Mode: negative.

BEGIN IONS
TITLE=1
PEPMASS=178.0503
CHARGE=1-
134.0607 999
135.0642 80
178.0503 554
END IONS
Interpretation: Composition C9H8NO3-; not identified further. (p = 1.00). Observed at 429 s. CE 35.
Peaks: 178.0503 = C9H8NO3- (precursor); 134.0607 = C8H8NO- (CO2 lost)

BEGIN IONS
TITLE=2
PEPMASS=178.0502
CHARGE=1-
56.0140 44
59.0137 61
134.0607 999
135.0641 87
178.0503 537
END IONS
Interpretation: Composition C9H8NO3-; not identified further. (p = 1.00). Observed at 427 s. CE 35.
Peaks: 178.0503 = C9H8NO3- (precursor); 134.0607 = C8H8NO- (CO2 lost); 59.0137 = C2H3O2- (C7H5NO lost); 56.0140 = C2H2NO- (C7H6O2 lost)

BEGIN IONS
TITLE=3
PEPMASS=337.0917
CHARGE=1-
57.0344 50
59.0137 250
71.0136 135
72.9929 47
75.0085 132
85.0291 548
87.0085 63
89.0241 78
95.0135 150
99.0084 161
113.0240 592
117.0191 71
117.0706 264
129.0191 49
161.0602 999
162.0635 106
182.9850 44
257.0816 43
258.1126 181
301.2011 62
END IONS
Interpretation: Level 3: related to the [M-H]- ion of 4-Methylumbelliferyl glucuronide, Cc1cc(=O)oc2cc(OC3OC(C(=O)O)C(O)C(O)C3O)ccc12, with +H2 -O (-13.9793 Da). So [M-H]- of C16H18O8. Suggests a carbonyl reduced to CH2. The link is tentative. Observed at 427 s. CE 35.
Peaks: 161.0602 = C10H9O2- (C6H8O6 lost); 129.0191 = C5H5O4-; 117.0706 = C9H9-; 117.0191 = C4H5O4-; 113.0240 = C5H5O3-; 99.0084 = C4H3O3-; 95.0135 = C5H3O2-; 89.0241 = C3H5O3-; 87.0085 = C3H3O3-; 85.0291 = C4H5O2-; 75.0085 = C2H3O3-; 72.9929 = C2HO3-; 71.0136 = C3H3O2-; 59.0137 = C2H3O2-; 57.0344 = C3H5O-

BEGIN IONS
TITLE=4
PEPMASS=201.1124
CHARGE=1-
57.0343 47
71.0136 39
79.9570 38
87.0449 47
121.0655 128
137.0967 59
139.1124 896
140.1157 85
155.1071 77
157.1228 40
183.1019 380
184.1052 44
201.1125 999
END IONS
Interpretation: Composition C10H17O4-; not identified further. (p = 1.00). Observed at 427 s. CE 35.
Peaks: 201.1125 = C10H17O4- (precursor); 183.1019 = C10H15O3- (H2O lost); 157.1228 = C9H17O2- (CO2 lost); 155.1071 = C9H15O2- (CH2O2 lost); 139.1124 = C9H15O- (CH2O3 lost); 137.0967 = C9H13O- (CH2O2 + H2O lost); 121.0655 = C8H9O- (C2H8O3 lost); 87.0449 = C4H7O2- (C6H10O2 lost); 71.0136 = C3H3O2- (C7H14O2 lost); 57.0343 = C3H5O- (C7H12O3 lost)

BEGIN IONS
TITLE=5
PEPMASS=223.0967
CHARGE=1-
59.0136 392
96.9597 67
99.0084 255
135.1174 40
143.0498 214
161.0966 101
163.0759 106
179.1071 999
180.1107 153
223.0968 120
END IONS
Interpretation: Composition C12H15O4-; not identified further. (p = 1.00). Observed at 430 s. CE 35.
Peaks: 223.0968 = C12H15O4- (precursor); 179.1071 = C11H15O2- (CO2 lost); 163.0759 = C10H11O2- (C2H4O2 lost); 161.0966 = C11H13O- (CH2O3 lost); 143.0498 = C10H7O- (C2H8O3 lost); 135.1174 = C10H15- (C2O4 lost); 99.0084 = C4H3O3- (C8H12O lost); 59.0136 = C2H3O2- (C10H12O2 lost)

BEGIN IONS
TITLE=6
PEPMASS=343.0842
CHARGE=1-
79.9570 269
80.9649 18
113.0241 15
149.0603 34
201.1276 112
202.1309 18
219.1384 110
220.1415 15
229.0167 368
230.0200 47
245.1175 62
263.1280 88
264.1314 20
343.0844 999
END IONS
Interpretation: Likely formula C15H20O7S ([M-H]-, ion C15H19O7S-). (p = 0.99). Observed at 429 s. CE 35.
Ranked candidates for C15H20O7S [M-H]-: gamma-CEHC sulfate, Cc1c(OS(=O)(=O)O)cc2c(c1C)OC(C)(CCC(=O)O)CC2: 15%; not listed: 85%
Peaks: 343.0844 = C15H19O7S- (precursor); 263.1280 = C15H19O4- (SO3 lost); 245.1175 = C15H17O3- (H2O4S lost); 229.0167 = C9H9O5S- (C6H10O2 lost); 219.1384 = C14H19O2- (CO5S lost); 201.1276 = C14H17O- (CH2O6S lost); 149.0603 = C9H9O2- (C6H10O5S lost); 113.0241 = C5H5O3-; 80.9649 = HO3S-

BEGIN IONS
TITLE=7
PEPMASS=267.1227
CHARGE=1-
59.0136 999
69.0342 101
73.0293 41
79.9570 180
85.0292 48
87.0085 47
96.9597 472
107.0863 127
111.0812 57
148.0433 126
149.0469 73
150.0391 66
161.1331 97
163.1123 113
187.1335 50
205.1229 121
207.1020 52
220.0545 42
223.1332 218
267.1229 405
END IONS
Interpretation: Likely formula C14H20O5 ([M-H]-, ion C14H19O5-). (p = 0.97). Observed at 427 s. CE 35.
Peaks: 267.1229 = C14H19O5- (precursor); 223.1332 = C13H19O3- (CO2 lost); 207.1020 = C12H15O3- (C2H4O2 lost); 205.1229 = C13H17O2- (CH2O3 lost); 163.1123 = C11H15O- (C3H4O4 lost); 161.1331 = C12H17- (C2H2O5 lost); 111.0812 = C7H11O- (C7H8O4 lost); 107.0863 = C8H11- (C6H8O5 lost); 87.0085 = C3H3O3- (C11H16O2 lost); 85.0292 = C4H5O2- (C10H14O3 lost); 73.0293 = C3H5O2- (C11H14O3 lost); 69.0342 = C4H5O- (C10H14O4 lost); 59.0136 = C2H3O2-

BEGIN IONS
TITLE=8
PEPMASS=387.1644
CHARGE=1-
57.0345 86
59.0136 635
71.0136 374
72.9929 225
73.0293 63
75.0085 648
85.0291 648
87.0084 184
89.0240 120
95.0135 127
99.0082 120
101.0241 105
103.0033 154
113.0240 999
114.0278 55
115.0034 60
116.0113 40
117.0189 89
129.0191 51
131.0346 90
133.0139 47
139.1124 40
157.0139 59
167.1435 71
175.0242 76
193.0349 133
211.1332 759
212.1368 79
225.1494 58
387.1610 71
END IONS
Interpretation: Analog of estriol 3-glucuronide (CC12CCC3c4ccc(OC5OC(C(=O)O)C(O)C(O)C5O)cc4CCC3C1CC(O)C2O); mass difference -76.0313, -C6H4. Likely C18H28O9, observed as [M-H]-. The scaffold is a hypothesis. Observed at 429 s. CE 35.
Peaks: 387.1610 = C18H27O9- (precursor); 211.1332 = C12H19O3- (C6H8O6 lost); 129.0191 = C5H5O4-; 117.0189 = C4H5O4-; 115.0034 = C4H3O4-; 113.0240 = C5H5O3-; 101.0241 = C4H5O3-; 99.0082 = C4H3O3-; 95.0135 = C5H3O2-; 89.0240 = C3H5O3-; 87.0084 = C3H3O3-; 85.0291 = C4H5O2-; 75.0085 = C2H3O3-; 73.0293 = C3H5O2-; 72.9929 = C2HO3-; 71.0136 = C3H3O2-; 59.0136 = C2H3O2-; 57.0345 = C3H5O-

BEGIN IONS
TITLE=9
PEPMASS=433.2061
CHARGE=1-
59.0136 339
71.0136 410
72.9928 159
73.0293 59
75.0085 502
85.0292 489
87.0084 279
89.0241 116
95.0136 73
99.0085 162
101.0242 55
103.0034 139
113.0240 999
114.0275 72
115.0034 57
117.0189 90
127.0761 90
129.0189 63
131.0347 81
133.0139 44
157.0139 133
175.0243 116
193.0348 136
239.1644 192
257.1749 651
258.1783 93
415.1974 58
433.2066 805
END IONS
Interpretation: Composition C20H33O10-; not identified further. (p = 1.00). Observed at 428 s. CE 35.
Peaks: 433.2066 = C20H33O10- (precursor); 257.1749 = C14H25O4- (C6H8O6 lost); 239.1644 = C14H23O3- (C6H10O7 lost); 193.0348 = C6H9O7-; 175.0243 = C6H7O6-; 157.0139 = C6H5O5-; 133.0139 = C4H5O5-; 131.0347 = C5H7O4-; 129.0189 = C5H5O4-; 127.0761 = C7H11O2-; 117.0189 = C4H5O4-; 115.0034 = C4H3O4-; 113.0240 = C5H5O3-; 103.0034 = C3H3O4-; 101.0242 = C4H5O3-; 99.0085 = C4H3O3-; 95.0136 = C5H3O2-; 89.0241 = C3H5O3-; 87.0084 = C3H3O3-; 85.0292 = C4H5O2-; 75.0085 = C2H3O3-; 73.0293 = C3H5O2-; 72.9928 = C2HO3-; 71.0136 = C3H3O2-; 59.0136 = C2H3O2-

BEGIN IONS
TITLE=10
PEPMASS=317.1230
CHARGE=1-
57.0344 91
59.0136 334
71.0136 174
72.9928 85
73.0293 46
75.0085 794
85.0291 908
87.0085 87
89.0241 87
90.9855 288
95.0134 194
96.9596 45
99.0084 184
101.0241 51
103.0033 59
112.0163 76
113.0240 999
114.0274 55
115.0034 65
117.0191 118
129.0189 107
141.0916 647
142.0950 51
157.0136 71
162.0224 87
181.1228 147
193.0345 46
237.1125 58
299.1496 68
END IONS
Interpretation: Likely formula C14H22O8 ([M-H]-, ion C14H21O8-). (p = 0.97). Observed at 428 s. CE 35.
Peaks: 237.1125 = C13H17O4- (CH4O4 lost); 193.0345 = C6H9O7- (C8H12O lost); 181.1228 = C11H17O2- (C3H4O6 lost); 157.0136 = C6H5O5- (C8H16O3 lost); 141.0916 = C8H13O2- (C6H8O6 lost); 129.0189 = C5H5O4- (C9H16O4 lost); 117.0191 = C4H5O4-; 115.0034 = C4H3O4-; 113.0240 = C5H5O3-; 103.0033 = C3H3O4-; 101.0241 = C4H5O3-; 99.0084 = C4H3O3-; 95.0134 = C5H3O2-; 89.0241 = C3H5O3-; 87.0085 = C3H3O3-; 85.0291 = C4H5O2-; 75.0085 = C2H3O3-; 73.0293 = C3H5O2-; 72.9928 = C2HO3-; 71.0136 = C3H3O2-; 59.0136 = C2H3O2-; 57.0344 = C3H5O-

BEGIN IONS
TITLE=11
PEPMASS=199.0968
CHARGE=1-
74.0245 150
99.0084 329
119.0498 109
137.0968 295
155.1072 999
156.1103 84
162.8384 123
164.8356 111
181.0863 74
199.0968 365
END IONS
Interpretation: Composition C10H15O4-; not identified further. (p = 1.00). Observed at 427 s. CE 35.
Peaks: 199.0968 = C10H15O4- (precursor); 181.0863 = C10H13O3- (H2O lost); 155.1072 = C9H15O2- (CO2 lost); 137.0968 = C9H13O- (CH2O3 lost); 119.0498 = C8H7O- (C2H8O3 lost); 99.0084 = C4H3O3- (C6H12O lost)

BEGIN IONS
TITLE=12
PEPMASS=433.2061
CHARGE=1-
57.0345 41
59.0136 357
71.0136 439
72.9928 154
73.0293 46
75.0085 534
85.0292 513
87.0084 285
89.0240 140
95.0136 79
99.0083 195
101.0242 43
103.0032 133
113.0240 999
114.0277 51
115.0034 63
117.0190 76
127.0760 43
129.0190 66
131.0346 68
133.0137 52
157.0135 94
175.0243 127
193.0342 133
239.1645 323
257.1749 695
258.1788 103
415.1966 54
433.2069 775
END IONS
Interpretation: Composition C20H33O10-; not identified further. (p = 1.00). Observed at 429 s. CE 35.
Peaks: 433.2069 = C20H33O10- (precursor); 415.1966 = C20H31O9- (H2O lost); 257.1749 = C14H25O4- (C6H8O6 lost); 239.1645 = C14H23O3- (C6H10O7 lost); 193.0342 = C6H9O7-; 175.0243 = C6H7O6-; 157.0135 = C6H5O5-; 133.0137 = C4H5O5-; 131.0346 = C5H7O4-; 129.0190 = C5H5O4-; 127.0760 = C7H11O2-; 117.0190 = C4H5O4-; 115.0034 = C4H3O4-; 113.0240 = C5H5O3-; 103.0032 = C3H3O4-; 101.0242 = C4H5O3-; 99.0083 = C4H3O3-; 95.0136 = C5H3O2-; 89.0240 = C3H5O3-; 87.0084 = C3H3O3-; 85.0292 = C4H5O2-; 75.0085 = C2H3O3-; 73.0293 = C3H5O2-; 72.9928 = C2HO3-; 71.0136 = C3H3O2-; 59.0136 = C2H3O2-; 57.0345 = C3H5O-

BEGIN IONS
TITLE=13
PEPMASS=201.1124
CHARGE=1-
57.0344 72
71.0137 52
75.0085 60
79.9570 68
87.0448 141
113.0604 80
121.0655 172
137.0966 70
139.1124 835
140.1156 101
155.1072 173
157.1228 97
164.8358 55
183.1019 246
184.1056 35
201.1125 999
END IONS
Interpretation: Composition C10H17O4-; not identified further. (p = 1.00). Observed at 429 s. CE 35.
Peaks: 201.1125 = C10H17O4- (precursor); 183.1019 = C10H15O3- (H2O lost); 157.1228 = C9H17O2- (CO2 lost); 155.1072 = C9H15O2- (CH2O2 lost); 139.1124 = C9H15O- (CH2O3 lost); 137.0966 = C9H13O- (CH2O2 + H2O lost); 121.0655 = C8H9O- (C2H8O3 lost); 113.0604 = C6H9O2- (C4H8O2 lost); 87.0448 = C4H7O2- (C6H10O2 lost); 75.0085 = C2H3O3- (C8H14O lost); 71.0137 = C3H3O2- (C7H14O2 lost); 57.0344 = C3H5O- (C7H12O3 lost)

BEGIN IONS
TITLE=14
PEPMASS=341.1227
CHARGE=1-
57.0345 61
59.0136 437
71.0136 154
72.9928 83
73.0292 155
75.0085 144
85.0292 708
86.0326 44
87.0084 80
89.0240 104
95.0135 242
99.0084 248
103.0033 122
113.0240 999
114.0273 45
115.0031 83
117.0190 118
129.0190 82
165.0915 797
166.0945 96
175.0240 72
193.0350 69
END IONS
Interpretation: Likely formula C16H22O8 ([M-H]-, ion C16H21O8-). (p = 0.99). Observed at 429 s. CE 35.
Peaks: 193.0350 = C6H9O7- (C10H12O lost); 175.0240 = C6H7O6- (C10H14O2 lost); 165.0915 = C10H13O2- (C6H8O6 lost); 129.0190 = C5H5O4-; 117.0190 = C4H5O4-; 115.0031 = C4H3O4-; 113.0240 = C5H5O3-; 103.0033 = C3H3O4-; 99.0084 = C4H3O3-; 95.0135 = C5H3O2-; 89.0240 = C3H5O3-; 87.0084 = C3H3O3-; 85.0292 = C4H5O2-; 75.0085 = C2H3O3-; 73.0292 = C3H5O2-; 72.9928 = C2HO3-; 71.0136 = C3H3O2-; 59.0136 = C2H3O2-; 57.0345 = C3H5O-

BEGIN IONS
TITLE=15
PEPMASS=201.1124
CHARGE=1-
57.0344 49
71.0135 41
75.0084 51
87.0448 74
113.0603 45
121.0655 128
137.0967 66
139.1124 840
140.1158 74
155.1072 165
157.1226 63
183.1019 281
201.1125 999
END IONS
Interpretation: Composition C10H17O4-; not identified further. Likely class: Fatty Acyls. (p = 1.00). Observed at 428 s. CE 35.
Peaks: 201.1125 = C10H17O4- (precursor); 183.1019 = C10H15O3- (H2O lost); 157.1226 = C9H17O2- (CO2 lost); 155.1072 = C9H15O2- (CH2O2 lost); 139.1124 = C9H15O- (CH2O3 lost); 137.0967 = C9H13O- (CH2O2 + H2O lost); 121.0655 = C8H9O- (C2H8O3 lost); 113.0603 = C6H9O2- (C4H8O2 lost); 87.0448 = C4H7O2- (C6H10O2 lost); 75.0084 = C2H3O3- (C8H14O lost); 71.0135 = C3H3O2- (C7H14O2 lost); 57.0344 = C3H5O- (C7H12O3 lost)

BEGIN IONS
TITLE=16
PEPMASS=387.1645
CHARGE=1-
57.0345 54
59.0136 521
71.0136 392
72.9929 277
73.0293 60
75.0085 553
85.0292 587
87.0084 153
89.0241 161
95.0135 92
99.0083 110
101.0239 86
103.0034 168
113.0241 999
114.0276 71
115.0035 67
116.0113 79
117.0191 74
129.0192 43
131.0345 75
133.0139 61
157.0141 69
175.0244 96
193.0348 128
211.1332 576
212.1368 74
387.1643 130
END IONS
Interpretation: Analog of 16-Glucuronide-estriol (CC12CCC3c4ccc(O)cc4CCC3C1CC(OC1OC(C(=O)O)C(O)C(O)C1O)C2O); mass difference -76.0313, -C6H4. So [M-H]- of C18H28O9. The scaffold is a hypothesis. Observed at 428 s. CE 35.
Peaks: 387.1643 = C18H27O9- (precursor); 211.1332 = C12H19O3- (C6H8O6 lost); 175.0244 = C6H7O6-; 157.0141 = C6H5O5-; 129.0192 = C5H5O4-; 117.0191 = C4H5O4-; 115.0035 = C4H3O4-; 113.0241 = C5H5O3-; 101.0239 = C4H5O3-; 99.0083 = C4H3O3-; 95.0135 = C5H3O2-; 87.0084 = C3H3O3-; 85.0292 = C4H5O2-; 75.0085 = C2H3O3-; 73.0293 = C3H5O2-; 72.9929 = C2HO3-; 71.0136 = C3H3O2-; 59.0136 = C2H3O2-; 57.0345 = C3H5O-

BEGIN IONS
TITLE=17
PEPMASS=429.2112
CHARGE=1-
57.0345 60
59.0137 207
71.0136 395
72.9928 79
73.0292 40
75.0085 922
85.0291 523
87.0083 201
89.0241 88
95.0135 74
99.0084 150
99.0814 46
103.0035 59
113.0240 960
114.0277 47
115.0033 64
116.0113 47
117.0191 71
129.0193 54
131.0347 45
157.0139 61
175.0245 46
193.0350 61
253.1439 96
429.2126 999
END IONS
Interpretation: Likely formula C21H34O9 ([M-H]-, ion C21H33O9-). (p = 0.92). Observed at 429 s. CE 35.
Peaks: 429.2126 = C21H33O9- (precursor); 253.1439 = C14H21O4- (C7H12O5 lost); 193.0350 = C6H9O7-; 175.0245 = C6H7O6-; 157.0139 = C6H5O5-; 131.0347 = C5H7O4-; 129.0193 = C5H5O4-; 117.0191 = C4H5O4-; 115.0033 = C4H3O4-; 113.0240 = C5H5O3-; 103.0035 = C3H3O4-; 99.0814 = C6H11O-; 99.0084 = C4H3O3-; 95.0135 = C5H3O2-; 89.0241 = C3H5O3-; 87.0083 = C3H3O3-; 85.0291 = C4H5O2-; 75.0085 = C2H3O3-; 73.0292 = C3H5O2-; 72.9928 = C2HO3-; 71.0136 = C3H3O2-; 59.0137 = C2H3O2-; 57.0345 = C3H5O-

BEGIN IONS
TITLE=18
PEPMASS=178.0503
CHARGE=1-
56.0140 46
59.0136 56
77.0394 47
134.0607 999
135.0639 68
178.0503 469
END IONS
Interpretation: Composition C9H8NO3-; not identified further. (p = 1.00). Observed at 428 s. CE 35.
Peaks: 178.0503 = C9H8NO3- (precursor); 134.0607 = C8H8NO- (CO2 lost); 77.0394 = C6H5- (C3H3NO3 lost); 59.0136 = C2H3O2- (C7H5NO lost); 56.0140 = C2H2NO- (C7H6O2 lost)

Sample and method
MS platform: Thermo Orbitrap Exploris 480
Sample: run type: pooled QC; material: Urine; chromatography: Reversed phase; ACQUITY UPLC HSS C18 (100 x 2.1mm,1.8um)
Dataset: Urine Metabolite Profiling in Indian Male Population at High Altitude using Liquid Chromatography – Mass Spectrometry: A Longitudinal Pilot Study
